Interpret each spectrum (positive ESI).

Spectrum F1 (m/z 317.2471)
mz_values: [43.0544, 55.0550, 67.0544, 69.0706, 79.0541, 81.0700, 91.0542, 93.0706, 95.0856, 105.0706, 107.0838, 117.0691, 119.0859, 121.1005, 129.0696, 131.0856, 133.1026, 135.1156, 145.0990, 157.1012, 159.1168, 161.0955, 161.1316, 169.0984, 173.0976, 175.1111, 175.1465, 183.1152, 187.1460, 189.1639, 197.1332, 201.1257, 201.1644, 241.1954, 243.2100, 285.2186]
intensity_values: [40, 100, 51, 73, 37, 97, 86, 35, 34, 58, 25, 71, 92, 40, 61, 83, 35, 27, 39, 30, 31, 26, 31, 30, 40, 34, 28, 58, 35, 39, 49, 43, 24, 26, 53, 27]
assignment: ["C3H7+", "C4H7+", "C5H7+", "C5H9+", "C6H7+", "C6H9+", "C7H7+", "C7H9+", "C7H11+", "C8H9+", null, "C9H9+", "C9H11+", "C9H13+", "C10H9+", "C10H11+", null, "C10H15+", null, "C12H13+", "C12H15+", "C11H13O+", "C12H17+", null, null, "C12H15O+", null, null, null, "C14H21+", null, null, "C15H21+", "C18H25+", "C18H27+", null]
Best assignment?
The ion is C21H33O2+. Estimated probability 1.00. It comes off at 3053 s.

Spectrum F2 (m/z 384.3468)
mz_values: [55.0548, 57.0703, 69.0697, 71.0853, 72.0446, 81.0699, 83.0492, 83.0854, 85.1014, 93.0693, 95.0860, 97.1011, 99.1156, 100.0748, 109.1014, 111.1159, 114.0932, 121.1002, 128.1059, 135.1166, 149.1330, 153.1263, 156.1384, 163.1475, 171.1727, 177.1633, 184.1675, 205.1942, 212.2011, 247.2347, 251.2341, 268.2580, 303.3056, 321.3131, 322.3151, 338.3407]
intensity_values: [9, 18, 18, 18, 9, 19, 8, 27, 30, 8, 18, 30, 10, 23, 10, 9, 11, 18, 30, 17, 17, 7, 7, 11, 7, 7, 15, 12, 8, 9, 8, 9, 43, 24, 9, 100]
assignment: ["C4H7+", "C4H9+", "C5H9+", "C5H11+", "C3H6NO+", "C6H9+", "C5H7O+", "C6H11+", "C6H13+", "C7H9+", "C7H11+", "C7H13+", null, "C5H10NO+", "C8H13+", "C8H15+", null, "C9H13+", "C7H14NO+", "C10H15+", "C11H17+", "C10H17O+", "C9H18NO+", "C12H19+", null, "C13H21+", null, "C15H25+", "C13H26NO+", null, null, null, "C22H39+", "C22H41O+", null, "C22H44NO+"]
What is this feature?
Likely formula C23H45NO3 ([M+H]+, ion C23H46NO3+). Estimated probability 0.93. It comes off at 3326 s.
Candidates for C23H45NO3 [M+H]+, with the chance of each: 23-amino-23-oxotricosanoic acid, NC(=O)CCCCCCCCCCCCCCCCCCCCCC(=O)O, p=14% | not listed, p=86%

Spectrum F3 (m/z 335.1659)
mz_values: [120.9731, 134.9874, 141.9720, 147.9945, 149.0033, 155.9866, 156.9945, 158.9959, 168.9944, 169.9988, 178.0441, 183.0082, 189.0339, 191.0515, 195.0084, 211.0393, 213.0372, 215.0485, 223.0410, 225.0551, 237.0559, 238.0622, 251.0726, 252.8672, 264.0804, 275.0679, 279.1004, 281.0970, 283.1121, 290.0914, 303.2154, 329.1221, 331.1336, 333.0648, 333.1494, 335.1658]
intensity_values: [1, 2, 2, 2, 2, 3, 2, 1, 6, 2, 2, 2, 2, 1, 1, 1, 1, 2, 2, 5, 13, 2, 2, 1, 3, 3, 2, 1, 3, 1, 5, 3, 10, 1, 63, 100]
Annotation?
Unknown. It comes off at 3234 s.

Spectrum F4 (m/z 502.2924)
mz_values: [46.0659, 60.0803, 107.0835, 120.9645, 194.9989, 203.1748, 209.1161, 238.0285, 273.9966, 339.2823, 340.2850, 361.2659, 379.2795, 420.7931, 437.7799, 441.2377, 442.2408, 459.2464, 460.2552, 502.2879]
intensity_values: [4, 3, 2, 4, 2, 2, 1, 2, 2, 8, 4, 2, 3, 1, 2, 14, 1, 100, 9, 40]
assignment: [null, null, null, null, null, null, null, null, null, null, null, null, "C21H40NaO4+", null, null, "C21H39NaO6P+", null, "C21H41NaO7P+", null, "precursor"]
Best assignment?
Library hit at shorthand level: LPE 18:1 | C23H46NO7P | [M+Na]+. The chain is known only by its carbons and double bonds. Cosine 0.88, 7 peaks. It comes off at 3117 s.

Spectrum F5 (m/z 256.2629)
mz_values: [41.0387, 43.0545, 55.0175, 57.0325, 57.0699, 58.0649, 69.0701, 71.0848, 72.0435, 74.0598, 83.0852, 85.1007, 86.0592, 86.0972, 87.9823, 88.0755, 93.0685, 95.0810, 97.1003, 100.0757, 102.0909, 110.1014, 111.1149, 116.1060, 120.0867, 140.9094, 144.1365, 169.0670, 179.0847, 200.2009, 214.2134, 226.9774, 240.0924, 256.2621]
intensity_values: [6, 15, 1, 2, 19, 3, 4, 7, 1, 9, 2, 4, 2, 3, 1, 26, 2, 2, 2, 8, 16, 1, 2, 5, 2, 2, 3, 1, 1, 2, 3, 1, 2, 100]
assignment: [null, null, null, null, "C4H9+", null, "C5H9+", "C5H11+", null, "C3H8NO+", "C6H11+", "C6H13+", "C4H8NO+", null, null, "C4H10NO+", null, null, "C7H13+", "C5H10NO+", "C5H12NO+", null, null, "C6H14NO+", null, null, null, null, null, null, null, null, null, "precursor"]
Which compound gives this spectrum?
Formula C16H33NO, ion [M+H]+. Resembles Palmitamide (C(CCCCCCCCCCCCC)CC(N)=O) but not peak for peak; possibly an isomer. Lipid shorthand: FA 16:0 amide. Branching and double-bond position are not determined by this spectrum. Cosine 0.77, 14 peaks. It comes off at 3131 s.

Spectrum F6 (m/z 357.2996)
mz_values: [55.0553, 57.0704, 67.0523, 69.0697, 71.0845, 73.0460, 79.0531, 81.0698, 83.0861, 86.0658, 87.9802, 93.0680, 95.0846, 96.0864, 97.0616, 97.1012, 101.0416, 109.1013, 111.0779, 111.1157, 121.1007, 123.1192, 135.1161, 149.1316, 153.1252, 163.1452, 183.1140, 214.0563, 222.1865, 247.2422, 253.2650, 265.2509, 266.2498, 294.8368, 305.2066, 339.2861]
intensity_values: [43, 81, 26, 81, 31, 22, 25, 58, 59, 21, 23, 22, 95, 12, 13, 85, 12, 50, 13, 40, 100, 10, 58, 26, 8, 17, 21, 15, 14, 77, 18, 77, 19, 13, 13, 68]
assignment: [null, "C4H9+", null, "C5H9+", "C5H11+", null, null, "C6H9+", "C6H11+", null, null, null, "C7H11+", null, null, "C7H13+", null, "C8H13+", null, "C8H15+", "C9H13+", null, "C10H15+", "C11H17+", null, null, null, null, null, "C18H31+", null, "C18H33O+", null, null, null, null]
Identity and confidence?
Lipid MG 18:1 (C21H40O4, [M+H]+); chains and positions are not fixed. Estimated probability 0.93. It comes off at 3243 s.

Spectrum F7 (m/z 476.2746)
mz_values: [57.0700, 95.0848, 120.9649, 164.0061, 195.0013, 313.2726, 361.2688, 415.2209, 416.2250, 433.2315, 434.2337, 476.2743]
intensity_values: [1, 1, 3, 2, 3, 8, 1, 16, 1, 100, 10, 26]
assignment: [null, null, null, null, null, "C19H37O3+", null, "C19H37NaO6P+", null, "C19H39NaO7P+", null, "precursor"]
Identity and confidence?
C21H44NO7P, seen as [M+Na]+: LPE 16:0. The spectrum gives chain length, not branching or attachment site. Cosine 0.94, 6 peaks. It comes off at 3060 s.

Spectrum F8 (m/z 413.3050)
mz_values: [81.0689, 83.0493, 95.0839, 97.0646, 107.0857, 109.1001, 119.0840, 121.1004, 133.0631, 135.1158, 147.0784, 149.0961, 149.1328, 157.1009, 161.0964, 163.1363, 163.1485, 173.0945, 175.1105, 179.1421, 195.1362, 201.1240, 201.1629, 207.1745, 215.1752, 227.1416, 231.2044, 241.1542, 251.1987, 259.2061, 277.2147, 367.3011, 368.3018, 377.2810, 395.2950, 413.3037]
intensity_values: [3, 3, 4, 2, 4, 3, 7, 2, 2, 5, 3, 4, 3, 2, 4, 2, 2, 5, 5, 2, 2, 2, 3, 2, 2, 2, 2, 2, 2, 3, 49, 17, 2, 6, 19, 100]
assignment: ["C6H9+", "C5H7O+", null, "C6H9O+", "C8H11+", "C8H13+", null, "C9H13+", null, "C10H15+", null, "C10H13O+", "C11H17+", "C12H13+", "C11H13O+", null, "C12H19+", null, "C12H15O+", "C12H19O+", null, null, "C15H21+", null, null, "C16H19O+", null, null, "C16H27O2+", "C18H27O+", "C18H29O2+", null, null, "C27H37O+", "C27H39O2+", "precursor"]
Identity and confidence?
The ion is C27H41O3+. Class: Steroids and steroid derivatives. Estimated probability 1.00. It comes off at 3180 s.
Candidates for C27H40O3 [M+H]+, with the chance of each: CC(CCCC(C)C1CCC2C3CCC4=CC(=O)C=CC4(C)C3CCC12C)C(=O)O, p=30% | CC(C)C(=O)CCC(C)C1CCC2C3C4OC4C4=CC(=O)CCC4(C)C3CCC12C, p=4% | not listed, p=66%

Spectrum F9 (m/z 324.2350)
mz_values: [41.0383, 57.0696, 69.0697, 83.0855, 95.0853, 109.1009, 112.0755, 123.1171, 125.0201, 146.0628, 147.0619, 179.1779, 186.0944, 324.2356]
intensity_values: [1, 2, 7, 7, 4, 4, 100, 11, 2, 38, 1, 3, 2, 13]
assignment: [null, null, "C5H9+", "C6H11+", null, "C8H13+", "C6H10NO+", "C9H15+", null, "C6H12NOS+", null, null, null, "precursor"]
What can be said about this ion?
Ion formula probably C19H34NOS+. Estimated probability 0.51. It comes off at 3299 s.

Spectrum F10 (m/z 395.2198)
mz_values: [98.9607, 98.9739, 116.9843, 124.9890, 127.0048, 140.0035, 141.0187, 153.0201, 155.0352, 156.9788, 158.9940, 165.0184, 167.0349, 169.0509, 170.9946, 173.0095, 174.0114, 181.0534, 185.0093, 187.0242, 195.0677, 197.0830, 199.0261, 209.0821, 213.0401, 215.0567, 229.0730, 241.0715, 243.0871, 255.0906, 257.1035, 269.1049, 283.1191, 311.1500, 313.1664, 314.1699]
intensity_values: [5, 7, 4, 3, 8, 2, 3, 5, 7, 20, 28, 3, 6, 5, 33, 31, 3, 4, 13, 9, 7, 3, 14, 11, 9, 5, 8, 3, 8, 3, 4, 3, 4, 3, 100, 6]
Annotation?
Unknown. It comes off at 3289 s.

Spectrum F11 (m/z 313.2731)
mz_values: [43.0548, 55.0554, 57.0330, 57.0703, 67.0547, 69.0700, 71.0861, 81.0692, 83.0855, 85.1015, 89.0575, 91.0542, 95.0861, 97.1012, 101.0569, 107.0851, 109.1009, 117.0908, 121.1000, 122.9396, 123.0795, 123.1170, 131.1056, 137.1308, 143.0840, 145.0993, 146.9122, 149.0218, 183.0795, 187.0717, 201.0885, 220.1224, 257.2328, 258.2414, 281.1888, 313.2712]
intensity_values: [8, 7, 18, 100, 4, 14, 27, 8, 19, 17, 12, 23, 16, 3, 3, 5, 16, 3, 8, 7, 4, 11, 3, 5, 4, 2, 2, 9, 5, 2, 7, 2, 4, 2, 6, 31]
assignment: ["C3H7+", null, "C3H5O+", "C4H9+", null, "C5H9+", "C5H11+", "C6H9+", "C6H11+", "C6H13+", null, "C7H7+", "C7H11+", null, null, "C8H11+", "C8H13+", null, "C9H13+", null, "C8H11O+", "C9H15+", null, null, null, null, null, null, null, null, null, null, null, null, null, "precursor"]
Best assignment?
The ion is C19H37O3+. Class: Glycerolipids. Estimated probability 1.00. It comes off at 3200 s.

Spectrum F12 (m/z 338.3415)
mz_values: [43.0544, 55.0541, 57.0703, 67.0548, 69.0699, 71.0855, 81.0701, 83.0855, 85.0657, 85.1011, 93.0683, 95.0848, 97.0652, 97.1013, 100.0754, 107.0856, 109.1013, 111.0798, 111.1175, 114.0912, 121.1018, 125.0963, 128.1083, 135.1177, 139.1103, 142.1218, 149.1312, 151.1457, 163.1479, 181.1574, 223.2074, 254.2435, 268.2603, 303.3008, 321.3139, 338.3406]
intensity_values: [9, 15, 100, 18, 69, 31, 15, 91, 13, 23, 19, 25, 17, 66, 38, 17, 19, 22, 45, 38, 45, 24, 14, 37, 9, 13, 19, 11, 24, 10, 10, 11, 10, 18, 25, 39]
assignment: ["C3H7+", "C4H7+", "C4H9+", "C5H7+", "C5H9+", "C5H11+", "C6H9+", "C6H11+", null, "C6H13+", null, "C7H11+", "C6H9O+", "C7H13+", "C5H10NO+", "C8H11+", "C8H13+", "C7H11O+", "C8H15+", "C6H12NO+", "C9H13+", "C8H13O+", null, null, null, "C8H16NO+", "C11H17+", null, "C12H19+", "C12H21O+", null, null, null, null, "C22H41O+", "precursor"]
What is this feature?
The ion is C22H44NO+. Possibly formed in the source. Estimated probability 1.00. It comes off at 3323 s.

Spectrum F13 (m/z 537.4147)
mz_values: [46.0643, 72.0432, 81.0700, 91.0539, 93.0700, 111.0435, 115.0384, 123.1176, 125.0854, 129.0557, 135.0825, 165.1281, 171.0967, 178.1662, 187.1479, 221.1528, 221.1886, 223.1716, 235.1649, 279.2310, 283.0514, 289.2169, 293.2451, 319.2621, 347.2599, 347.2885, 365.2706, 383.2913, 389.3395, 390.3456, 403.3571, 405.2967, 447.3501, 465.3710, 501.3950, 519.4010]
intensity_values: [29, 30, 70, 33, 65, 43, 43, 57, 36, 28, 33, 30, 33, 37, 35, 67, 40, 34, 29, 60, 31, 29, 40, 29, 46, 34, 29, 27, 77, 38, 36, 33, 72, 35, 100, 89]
assignment: [null, null, "C6H9+", "C7H7+", "C7H9+", "C6H7O2+", "C5H7O3+", null, null, null, null, null, null, null, "C14H19+", "C14H21O2+", "C15H25O+", null, null, "C18H31O2+", null, "C19H29O2+", null, "C21H35O2+", null, null, null, null, "C26H45O2+", null, "C27H47O2+", "C25H41O4+", null, "C32H49O2+", "C32H53O4+", "C32H55O5+"]
Best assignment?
Ion formula probably C32H57O6+. Estimated probability 0.84. It comes off at 3241 s.

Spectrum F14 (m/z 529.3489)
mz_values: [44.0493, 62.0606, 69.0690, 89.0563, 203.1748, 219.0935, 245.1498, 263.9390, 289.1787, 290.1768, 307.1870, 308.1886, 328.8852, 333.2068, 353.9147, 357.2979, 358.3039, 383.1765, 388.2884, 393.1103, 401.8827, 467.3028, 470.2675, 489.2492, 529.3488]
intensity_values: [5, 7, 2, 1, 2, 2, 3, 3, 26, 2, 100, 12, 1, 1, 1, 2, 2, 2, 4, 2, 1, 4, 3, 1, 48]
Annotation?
No confident match or formula. It comes off at 3101 s.

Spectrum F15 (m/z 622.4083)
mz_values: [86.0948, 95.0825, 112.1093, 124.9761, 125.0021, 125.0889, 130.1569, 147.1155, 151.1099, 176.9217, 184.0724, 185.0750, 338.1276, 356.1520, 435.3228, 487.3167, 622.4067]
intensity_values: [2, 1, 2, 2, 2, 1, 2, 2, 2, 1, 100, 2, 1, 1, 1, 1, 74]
assignment: [null, null, null, null, null, null, null, null, null, null, "C5H15NO4P+", null, null, null, null, null, "precursor"]
What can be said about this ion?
Likely formula C31H61NO9P ([M]+, ion C31H61NO9P+). Estimated probability 0.92. It comes off at 3271 s.

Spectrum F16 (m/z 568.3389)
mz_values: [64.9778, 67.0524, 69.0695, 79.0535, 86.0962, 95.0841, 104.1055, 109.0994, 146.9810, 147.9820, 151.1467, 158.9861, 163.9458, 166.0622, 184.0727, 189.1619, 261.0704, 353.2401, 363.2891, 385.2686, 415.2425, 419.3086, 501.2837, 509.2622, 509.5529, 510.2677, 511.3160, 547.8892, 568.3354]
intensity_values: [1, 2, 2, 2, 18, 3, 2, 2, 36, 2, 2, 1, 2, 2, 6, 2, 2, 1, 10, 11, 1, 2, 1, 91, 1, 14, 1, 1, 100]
assignment: [null, null, null, null, "C5H12N+", null, null, null, "C2H5NaO4P+", null, null, null, null, null, null, null, null, null, "C23H39O3+", null, null, null, null, "C25H43NaO7P+", null, null, null, null, "precursor"]
Best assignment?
Lipid LPC 20:3 (C28H52NO7P, [M+Na]+); chains and positions are not fixed. Estimated probability 0.92. It comes off at 3043 s.

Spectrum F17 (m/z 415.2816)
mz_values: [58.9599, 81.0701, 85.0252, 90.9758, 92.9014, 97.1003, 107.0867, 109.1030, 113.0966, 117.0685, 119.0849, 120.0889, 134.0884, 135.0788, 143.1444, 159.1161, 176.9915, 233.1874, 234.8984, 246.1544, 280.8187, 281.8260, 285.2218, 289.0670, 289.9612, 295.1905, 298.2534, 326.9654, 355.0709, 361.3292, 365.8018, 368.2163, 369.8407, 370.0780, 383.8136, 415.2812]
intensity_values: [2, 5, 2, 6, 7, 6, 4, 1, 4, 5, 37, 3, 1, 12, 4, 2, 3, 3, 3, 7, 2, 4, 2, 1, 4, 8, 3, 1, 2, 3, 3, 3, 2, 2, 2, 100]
assignment: [null, "C6H9+", "C2H6NaO2+", null, null, "C7H13+", null, null, "C7H13O+", null, "C9H11+", null, null, null, null, "C12H15+", null, "C14H26NaO+", null, null, null, null, "C20H29O+", null, null, "C17H27O4+", null, null, null, null, null, null, null, null, null, "precursor"]
Which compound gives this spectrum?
The ion is C24H40NaO4+. Estimated probability 0.98. It comes off at 3210 s.
Candidates for C24H40O4 [M+Na]+, with the chance of each: Deoxycholic acid, CC(CCC(=O)O)C1CCC2C3CCC4CC(O)CCC4(C)C3CC(O)C12C, p=11% | ChenoDeoxyCholic acid, CC(CCC(=O)O)C1CCC2C3C(O)CC4CC(O)CCC4(C)C3CCC12C, p=10% | not listed, p=79%

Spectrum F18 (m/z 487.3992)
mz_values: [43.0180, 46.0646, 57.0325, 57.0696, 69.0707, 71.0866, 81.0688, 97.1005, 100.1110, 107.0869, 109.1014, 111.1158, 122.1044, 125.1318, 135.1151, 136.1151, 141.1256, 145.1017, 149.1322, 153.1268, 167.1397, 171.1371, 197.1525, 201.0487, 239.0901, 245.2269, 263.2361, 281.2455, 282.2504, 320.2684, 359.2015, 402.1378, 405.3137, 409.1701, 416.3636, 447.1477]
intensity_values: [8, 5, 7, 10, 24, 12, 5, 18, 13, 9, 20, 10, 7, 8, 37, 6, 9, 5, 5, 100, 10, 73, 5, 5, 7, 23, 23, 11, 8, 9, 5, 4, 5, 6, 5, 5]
assignment: ["C2H3O+", null, "C3H5O+", "C4H9+", null, null, "C6H9+", "C7H13+", null, null, "C8H13+", "C8H15+", null, "C9H17+", null, null, null, "C11H13+", "C11H17+", "C10H17O+", null, "C10H19O2+", "C12H21O2+", null, null, "C18H29+", "C18H31O+", "C18H33O2+", null, null, null, null, null, null, null, null]
Annotation?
Likely formula C28H54O6 ([M+H]+, ion C28H55O6+). Estimated probability 0.91. It comes off at 3221 s.
Candidates for C28H54O6 [M+H]+, with the chance of each: CCCCCCCCC(O)C(CCCCCCCC(=O)O)OC(=O)CC(C)CCCC(C)(C)O, p=30% | CCCCCCCCC(OC(=O)CC(C)CCCC(C)(C)O)C(O)CCCCCCCC(=O)O, p=6% | not listed, p=64%

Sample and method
Organism: Homo sapiens
Acquired on: 6545 Q-TOF LC/MS
Study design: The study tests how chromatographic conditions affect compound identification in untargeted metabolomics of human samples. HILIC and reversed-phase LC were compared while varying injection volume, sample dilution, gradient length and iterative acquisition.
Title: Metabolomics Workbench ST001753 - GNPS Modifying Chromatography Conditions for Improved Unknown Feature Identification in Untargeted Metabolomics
Keywords: GNPS
MassIVE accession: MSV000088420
